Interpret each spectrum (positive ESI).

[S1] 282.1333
vs, over 50%: [282.132 [C14H20NO5+ (precursor)]]
s, 20 to 50%: [58.065 [C3H8N+]	98.096 [C6H12N+]	121.065 [C8H9O+]]
m, 5 to 20%: [149.023 [C8H5O3+]	150.027	151.028	153.018 [C7H5O4+]	264.123 [C14H18NO4+ (loss of H2O)]]
w, up to 5%: [57.069 [C4H9+]	62.978	64.075	123.079	150.078	177.895]
Call: Likely formula C14H19NO5 ([M+H]+, ion C14H20NO5+). (p = 0.77). tR 110 s.

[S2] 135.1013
vs, over 50%: [59.049 [C3H7O+ (loss of C3H8O2)]	73.065 [C4H9O+ (loss of C2H6O2)]]
s, 20 to 50%: [89.060 [C4H9O2+ (loss of C2H6O)]]
w, up to 5%: [74.068]
Call: The ion is C6H15O3+. Likely class: Organooxygen compounds. (p = 1.00). tR 123 s.

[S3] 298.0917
vs, over 50%: [82.065 [C5H8N+]	128.070 [C6H10NO2+]]
s, 20 to 50%: [100.075 [C5H10NO+]	146.081 [C6H12NO3+]	153.018 [C7H5O4+]	298.092 [C13H16NO7+ (precursor)]]
w, up to 5%: [88.039]
Call: The ion is C13H16NO7+. (p = 0.99). tR 112 s.

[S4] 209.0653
vs, over 50%: [81.033 [C5H5O+]	127.039 [C6H7O3+ (loss of CH6O4)]	145.049 [C6H9O4+ (loss of CH2O2 + H2O)]]
s, 20 to 50%: [69.033 [C4H5O+]	85.028 [C4H5O2+]	99.044 [C5H7O2+]	109.028 [C6H5O2+]	111.044 [C6H7O2+ (loss of CH6O5)]	129.055 [C6H9O3+ (loss of CH4O4)]	163.060 [C6H11O5+ (loss of CH2O2)]]
m, 5 to 20%: [59.049 [C3H7O+]	71.049 [C4H7O+]	83.049 [C5H7O+]	95.049 [C6H7O+]	97.028 [C5H5O2+]	101.023 [C4H5O3+]	139.039	193.070]
Call: Likely formula C7H12O7 ([M+H]+, ion C7H13O7+). (p = 0.99). tR 93 s.
Chance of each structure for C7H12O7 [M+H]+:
- (2,3,4,5,6-pentahydroxycyclohexyl) formate, O=COC1C(O)C(O)C(O)C(O)C1O (20%)
- not listed (80%)

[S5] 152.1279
vs, over 50%: [59.049 [C3H7O+ (loss of C3H11NO2)]	73.065 [C4H9O+ (loss of C2H9NO2)]]
s, 20 to 50%: [89.060 [C4H9O2+ (loss of C2H9NO)]	135.101 [C6H15O3+ (loss of NH3)]]
m, 5 to 20%: [93.070	117.091 [C6H13O2+ (loss of H2O + NH3)]]
w, up to 5%: [60.053	74.068	93.033	107.085	110.009	111.044	111.968	125.023	125.060	143.034]
Call: Likely formula C6H14O3 ([M+NH4]+, ion C6H18NO3+). Likely class: Organooxygen compounds. (p = 0.93). tR 118 s.

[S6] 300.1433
vs, over 50%: [121.065 [C8H9O+]	282.133 [C14H20NO5+ (loss of H2O)]]
s, 20 to 50%: [150.091 [C9H12NO+]	162.076 [C6H12NO4+]]
m, 5 to 20%: [69.033 [C4H5O+]	73.028 [C3H5O2+]	85.028 [C4H5O2+]	97.028 [C5H5O2+]	115.039 [C5H7O3+]	133.049 [C5H9O4+]	144.066 [C6H10NO3+]	211.060 [C10H11O5+ (loss of C4H11NO)]	264.122 [C14H18NO4+ (loss of 2 H2O)]	283.137]
w, up to 5%: [57.034 [C3H5O+]	122.068	163.079	229.071]
Call: Likely formula C14H21NO6 ([M+H]+, ion C14H22NO6+). (p = 0.95). tR 87 s.
Chance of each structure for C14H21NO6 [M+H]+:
- Oc1ccc(CCNCC2(O)OCC(O)C(O)C2O)cc1 (in silico) (6%)
- OCC1OC(O)(CNCCc2ccc(O)cc2)C(O)C1O (in silico) (5%)
- not listed (89%)

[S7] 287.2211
vs, over 50%: [69.070 [C5H9+]	111.117 [C8H15+]	153.018]
s, 20 to 50%: [119.085 [C9H11+]]
m, 5 to 20%: [79.887	95.049 [C6H7O+]	98.984	123.044 [C7H7O2+]	124.999	135.081 [C9H11O+]	138.018	151.039	189.020	207.031	252.165]
Call: [M+H]+ of C16H30O4: 2,2,4-Trimethyl-1,3-pentadienol diisobutyrate, CC(C)C(=O)OCC(C)(C)C(OC(=O)C(C)C)C(C)C. Likely class: Carboxylic acids and derivatives. (p = 0.90). tR 128 s.
Chance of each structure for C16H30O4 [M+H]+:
- 2,2,4-Trimethyl-1,3-pentadienol diisobutyrate, CC(C)C(=O)OCC(C)(C)C(OC(=O)C(C)C)C(C)C (90%)
- not listed (10%)

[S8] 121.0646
vs, over 50%: [121.065 [C8H9O+ (precursor)]]
s, 20 to 50%: [91.054 [C7H7+ (loss of CH2O)]	93.070 [C7H9+ (loss of CO)]	103.054 [C8H7+ (loss of H2O)]]
m, 5 to 20%: [77.038 [C6H5+ (loss of C2H4O)]	95.049 [C6H7O+ (loss of C2H2)]]
w, up to 5%: [92.058	94.073	104.057]
Call: The ion is C8H9O+. (p = 1.00). tR 89 s.

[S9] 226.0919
vs, over 50%: [81.033 [C5H5O+]	127.039 [C6H7O3+ (loss of CH9NO4)]	145.049 [C6H9O4+ (loss of CH7NO3)]	163.060 [C6H11O5+ (loss of CH5NO2)]]
s, 20 to 50%: [85.028 [C4H5O2+]	99.044 [C5H7O2+]	109.028 [C6H5O2+]]
m, 5 to 20%: [69.033 [C4H5O+]	97.028 [C5H5O2+]	101.023 [C4H5O3+]	173.044 [C7H9O5+ (loss of 2 H2O + NH3)]	191.055 [C7H11O6+ (loss of H2O + NH3)]	209.065 [C7H13O7+ (loss of NH3)]]
w, up to 5%: [71.049	99.969	125.023	128.042	155.034]
Call: Likely formula C7H12O7 ([M+NH4]+, ion C7H16NO7+). (p = 1.00). tR 94 s.
Chance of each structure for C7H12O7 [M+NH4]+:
- (2,3,4,5,6-pentahydroxycyclohexyl) formate, O=COC1C(O)C(O)C(O)C(O)C1O (25%)
- not listed (75%)

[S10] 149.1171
vs, over 50%: [59.049 [C3H7O+ (loss of C4H10O2)]	73.065 [C4H9O+ (loss of C3H8O2)]]
s, 20 to 50%: [96.033	121.028]
m, 5 to 20%: [87.028	87.044 [C4H7O2+ (loss of C3H10O)]	90.903	104.009	105.032	105.039	130.967	131.930	132.004]
w, up to 5%: [72.937	74.068	89.940	113.964	122.019]
Call: Likely formula C7H16O3 ([M+H]+, ion C7H17O3+). Likely class: Organooxygen compounds. (p = 0.95). tR 125 s.

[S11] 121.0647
vs, over 50%: [121.065 [C8H9O+ (precursor)]]
s, 20 to 50%: [84.960	91.054 [C7H7+ (loss of CH2O)]	93.070 [C7H9+ (loss of CO)]	103.054 [C8H7+ (loss of H2O)]	105.070]
m, 5 to 20%: [77.039 [C6H5+ (loss of C2H4O)]	95.049 [C6H7O+ (loss of C2H2)]]
w, up to 5%: [56.965	67.054	67.935	75.026	79.054 [C6H7+ (loss of C2H2O)]	85.945	92.057	94.073	103.955	104.008]
Call: The ion is C8H9O+. (p = 1.00). tR 100 s.

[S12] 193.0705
vs, over 50%: [95.049 [C6H7O+ (loss of CH6O5)]	111.044 [C6H7O2+ (loss of CH6O4)]]
s, 20 to 50%: [69.033 [C4H5O+]	83.049 [C5H7O+]	129.054 [C6H9O3+ (loss of CH2O2 + H2O)]	139.039 [C7H7O3+ (loss of 3 H2O)]	164.984]
m, 5 to 20%: [59.049	67.054 [C5H7+]	85.028 [C4H5O2+]	93.033 [C6H5O+]	97.028 [C5H5O2+ (loss of C2H8O4)]	104.008	110.008	121.028 [C7H5O2+ (loss of H8O4)]	146.974	147.065 [C6H11O4+ (loss of CH2O2)]	157.050 [C7H9O4+ (loss of 2 H2O)]]
Call: [M+H]+ of Quinic acid (C7H12O6); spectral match. O=C(O)C1(O)CC(O)C(O)C(O)C1. Class: Organic oxygen compounds > Organooxygen compounds. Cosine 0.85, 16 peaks. tR 84 s.

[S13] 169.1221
vs, over 50%: [89.060	93.070 [C7H9+ (loss of C3H8O2)]	107.085 [C8H11+ (loss of C2H6O2)]	110.009	123.117 [C9H15+ (loss of CH2O2)]	127.039	128.951	133.101 [C10H13+ (loss of 2 H2O)]]
s, 20 to 50%: [81.070 [C6H9+ (loss of C4H8O2)]	95.086 [C7H11+ (loss of C3H6O2)]	96.961	109.029	109.101 [C8H13+ (loss of C2H4O2)]	128.019	141.054	151.038	151.097	151.111 [C10H15O+ (loss of H2O)]]
Call: Likely formula C10H16O2 ([M+H]+, ion C10H17O2+). (p = 0.91). tR 104 s.

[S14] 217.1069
vs, over 50%: [111.044 [C6H7O2+]	155.070 [C8H11O3+ (loss of C2H6O2)]	173.081 [C8H13O4+ (loss of C2H4O)]	217.106 [C10H17O5+ (precursor)]]
s, 20 to 50%: [83.049 [C5H7O+]]
m, 5 to 20%: [69.070 [C5H9+]	89.059 [C4H9O2+]	96.961	101.060 [C5H9O2+]	111.117 [C8H15+]	128.951	135.926	199.096 [C10H15O4+ (loss of H2O)]]
w, up to 5%: [55.054 [C4H7+]	113.964	133.929	158.973	176.984]
Call: The ion is C10H17O5+. (p = 0.99). tR 130 s.

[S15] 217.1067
vs, over 50%: [111.044 [C6H7O2+]	155.070 [C8H11O3+ (loss of C2H6O2)]	173.081 [C8H13O4+ (loss of C2H4O)]	217.107 [C10H17O5+ (precursor)]]
s, 20 to 50%: [83.049 [C5H7O+]]
m, 5 to 20%: [55.054 [C4H7+]	69.070 [C5H9+]	72.081	101.060 [C5H9O2+]	111.117 [C8H15+]	121.065 [C8H9O+ (loss of C2H8O4)]	129.054 [C6H9O3+ (loss of C4H8O2)]	129.070	156.073	199.072	199.095]
w, up to 5%: [89.059 [C4H9O2+]	131.001]
Call: The ion is C10H17O5+. (p = 0.99). tR 88 s.

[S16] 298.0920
vs, over 50%: [82.065 [C5H8N+]	128.070 [C6H10NO2+]]
s, 20 to 50%: [100.075 [C5H10NO+]	146.081 [C6H12NO3+]	153.018 [C7H5O4+]]
m, 5 to 20%: [298.092 [C13H16NO7+ (precursor)]]
w, up to 5%: [129.074]
Call: Likely formula C13H15NO7 ([M+H]+, ion C13H16NO7+). (p = 0.86). tR 134 s.

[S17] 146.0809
vs, over 50%: [100.076 [C5H10NO+ (loss of CH2O2)]	146.081 [C6H12NO3+ (precursor)]]
m, 5 to 20%: [82.065 [C5H8N+ (loss of CH2O2 + H2O)]]
w, up to 5%: [101.079	128.070]
Call: Likely formula C6H11NO3 ([M+H]+, ion C6H12NO3+). Likely class: Carboxylic acids and derivatives. (p = 0.99). tR 90 s.
Chance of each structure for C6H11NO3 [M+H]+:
- CN1CC(O)CC1C(=O)O (14%)
- O=C(O)C1CCC(O)CN1 (9%)
- not listed (77%)

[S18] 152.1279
vs, over 50%: [59.049 [C3H7O+ (loss of C3H11NO2)]]
s, 20 to 50%: [73.065 [C4H9O+ (loss of C2H9NO2)]]
m, 5 to 20%: [89.060 [C4H9O2+ (loss of C2H9NO)]	117.091 [C6H13O2+ (loss of H2O + NH3)]	135.101 [C6H15O3+ (loss of NH3)]]
w, up to 5%: [60.053]
Call: Likely formula C6H14O3 ([M+NH4]+, ion C6H18NO3+). Likely class: Organooxygen compounds. (p = 0.98). tR 129 s.

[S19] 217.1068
vs, over 50%: [111.044 [C6H7O2+]	155.070 [C8H11O3+ (loss of C2H6O2)]	173.081 [C8H13O4+ (loss of C2H4O)]	217.106 [C10H17O5+ (precursor)]]
s, 20 to 50%: [83.049 [C5H7O+]]
m, 5 to 20%: [55.054 [C4H7+]	69.070 [C5H9+]	82.065	89.059 [C4H9O2+]	96.961	101.059 [C5H9O2+]	111.116 [C8H15+]	113.963	121.064 [C8H9O+ (loss of C2H8O4)]	129.070	156.073	199.096 [C10H15O4+ (loss of H2O)]]
w, up to 5%: [128.950]
Call: The ion is C10H17O5+. (p = 0.99). tR 120 s.

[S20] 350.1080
vs, over 50%: [153.018 [C7H5O4+]]
m, 5 to 20%: [81.033 [C5H5O+]	127.039 [C6H7O3+]	171.028 [C7H7O5+]	297.060 [C13H13O8+ (loss of 2 H2O + NH3)]]
w, up to 5%: [69.033	85.028	97.028 [C5H5O2+]	109.028	154.021]
Call: The ion is C13H20NO10+. Likely class: Benzene and substituted derivatives. (p = 0.99). tR 112 s.

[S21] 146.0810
vs, over 50%: [100.076 [C5H10NO+ (loss of CH2O2)]	146.081 [C6H12NO3+ (precursor)]]
m, 5 to 20%: [82.065 [C5H8N+ (loss of CH2O2 + H2O)]	85.065 [C5H9O+ (loss of CH3NO2)]	110.008	128.950]
w, up to 5%: [73.065	82.014	85.028 [C4H5O2+ (loss of C2H7NO)]	96.961	101.059	101.079	103.039	104.009	105.954	113.963	124.015	128.070 [C6H10NO2+ (loss of H2O)]]
Call: Likely formula C6H11NO3 ([M+H]+, ion C6H12NO3+). Likely class: Carboxylic acids and derivatives. (p = 0.97). tR 132 s.
Chance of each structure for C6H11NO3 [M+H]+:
- CN1CC(O)CC1C(=O)O (7%)
- O=C(O)C1CCC(O)CN1 (6%)
- not listed (87%)

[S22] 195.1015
vs, over 50%: [81.033 [C5H5O+]	163.075 [C10H11O2+ (loss of CH4O)]	177.164]
s, 20 to 50%: [89.060	109.959	113.940	113.964	121.101 [C9H13+ (loss of C2H2O3)]	177.091 [C11H13O2+ (loss of H2O)]]
m, 5 to 20%: [93.070 [C7H9+]	95.085 [C7H11+]	107.085 [C8H11+ (loss of C3H4O3)]	109.028 [C6H5O2+ (loss of C5H10O)]	126.972	131.951	135.926	154.967	163.039]
Call: Likely formula C11H14O3 ([M+H]+, ion C11H15O3+). (p = 0.90). tR 133 s.

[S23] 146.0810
vs, over 50%: [100.076 [C5H10NO+ (loss of CH2O2)]	146.081 [C6H12NO3+ (precursor)]]
m, 5 to 20%: [74.060 [C3H8NO+ (loss of C3H4O2)]	82.065 [C5H8N+ (loss of CH2O2 + H2O)]]
w, up to 5%: [101.079	110.008	128.070]
Call: The ion is C6H12NO3+. Likely class: Carboxylic acids and derivatives. (p = 1.00). tR 100 s.

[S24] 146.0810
vs, over 50%: [100.075 [C5H10NO+ (loss of CH2O2)]	146.081 [C6H12NO3+ (precursor)]]
m, 5 to 20%: [82.065 [C5H8N+ (loss of CH2O2 + H2O)]	101.079]
w, up to 5%: [72.081	105.954	110.009	128.070	128.950]
Call: Likely formula C6H11NO3 ([M+H]+, ion C6H12NO3+). Likely class: Carboxylic acids and derivatives. (p = 0.97). tR 110 s.
Chance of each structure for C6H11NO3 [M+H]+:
- CN1CC(O)CC1C(=O)O (7%)
- O=C(O)C1CCC(O)CN1 (6%)
- not listed (87%)

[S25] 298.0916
vs, over 50%: [82.065 [C5H8N+]	128.070 [C6H10NO2+]	153.018 [C7H5O4+]]
s, 20 to 50%: [100.076 [C5H10NO+]	146.081 [C6H12NO3+]]
m, 5 to 20%: [298.091 [C13H16NO7+ (precursor)]]
w, up to 5%: [69.034	70.065	88.039	126.891	281.049]
Call: Likely formula C13H15NO7 ([M+H]+, ion C13H16NO7+). (p = 0.86). tR 102 s.

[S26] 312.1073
vs, over 50%: [91.054 [C7H7+]	312.107 [C14H18NO7+ (precursor)]]
s, 20 to 50%: [102.055 [C4H8NO2+]	149.023 [C8H5O3+]	153.018 [C7H5O4+]	160.097 [C7H14NO3+]	266.102 [C13H16NO5+ (loss of CH2O2)]	284.113 [C13H18NO6+ (loss of CO)]]
m, 5 to 20%: [114.091 [C6H12NO+]	142.086 [C7H12NO2+]]
w, up to 5%: [82.065	124.991]
Call: The ion is C14H18NO7+. (p = 0.99). tR 109 s.

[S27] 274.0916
vs, over 50%: [97.028 [C5H5O2+]	130.050 [C5H8NO3+]]
s, 20 to 50%: [153.018 [C7H5O4+]	192.066 [C10H10NO3+ (loss of CH6O4)]	238.070 [C11H12NO5+ (loss of 2 H2O)]]
m, 5 to 20%: [84.044 [C4H6NO+]	109.028 [C6H5O2+]	114.055 [C5H8NO2+]	226.070 [C10H12NO5+ (loss of CH4O2)]	256.081 [C11H14NO6+ (loss of H2O)]]
w, up to 5%: [121.065	142.049 [C6H8NO3+]	147.992	164.070 [C9H10NO2+]	194.939	210.076	239.074	274.091 [C11H16NO7+ (precursor)]]
Call: The ion is C11H16NO7+. Likely class: Carboxylic acids and derivatives. (p = 0.99). tR 114 s.
Chance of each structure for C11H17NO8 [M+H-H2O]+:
- N-Fructosyl pyroglutamate, O=C(O)C1CCC(=O)N1CC1(O)OC(CO)C(O)C1O (12%)
- O=C(O)C1CCC(=O)N1CC1(O)OCC(O)C(O)C1O (7%)
- O=C(CN1C(=O)CCC1C(=O)O)C(O)C(O)C(O)CO (4%)
- not listed (77%)

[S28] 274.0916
vs, over 50%: [97.028 [C5H5O2+]	130.050 [C5H8NO3+]	238.071 [C11H12NO5+ (loss of 2 H2O)]]
s, 20 to 50%: [84.044 [C4H6NO+]	114.055 [C5H8NO2+]	121.064 [C8H9O+]	122.068	192.065 [C10H10NO3+ (loss of CH6O4)]]
m, 5 to 20%: [69.033 [C4H5O+]	109.028 [C6H5O2+]	111.044 [C6H7O2+]	133.892	142.050 [C6H8NO3+]	154.050 [C7H8NO3+]	164.070 [C9H10NO2+]	167.987	226.071 [C10H12NO5+ (loss of CH4O2)]	228.039]
Call: The ion is C11H16NO7+. Likely class: Carboxylic acids and derivatives. (p = 0.99). tR 92 s.
Chance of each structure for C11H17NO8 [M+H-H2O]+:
- N-Fructosyl pyroglutamate, O=C(O)C1CCC(=O)N1CC1(O)OC(CO)C(O)C1O (12%)
- O=C(O)C1CCC(=O)N1CC1(O)OCC(O)C(O)C1O (7%)
- O=C(CN1C(=O)CCC1C(=O)O)C(O)C(O)C(O)CO (4%)
- not listed (77%)

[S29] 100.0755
vs, over 50%: [82.065 [C5H8N+ (loss of H2O)]	100.076 [C5H10NO+ (precursor)]]
m, 5 to 20%: [55.054 [C4H7+ (loss of CH3NO)]	56.965	83.085]
w, up to 5%: [59.049 [C3H7O+ (loss of C2H3N)]	70.012	83.049	83.068]
Call: Likely formula C5H9NO ([M+H]+, ion C5H10NO+). (p = 0.97). tR 88 s.

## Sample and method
Listed for the study as a whole: Aspergillaceae sp., Meruliaceae sp.
MS platform: Q Exactive Plus
Run details: material: unwetted wood shavings; extract: 50/50 methanol/water
Dataset: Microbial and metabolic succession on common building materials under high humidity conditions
Keywords: metabolomics, built environment, wood
MassIVE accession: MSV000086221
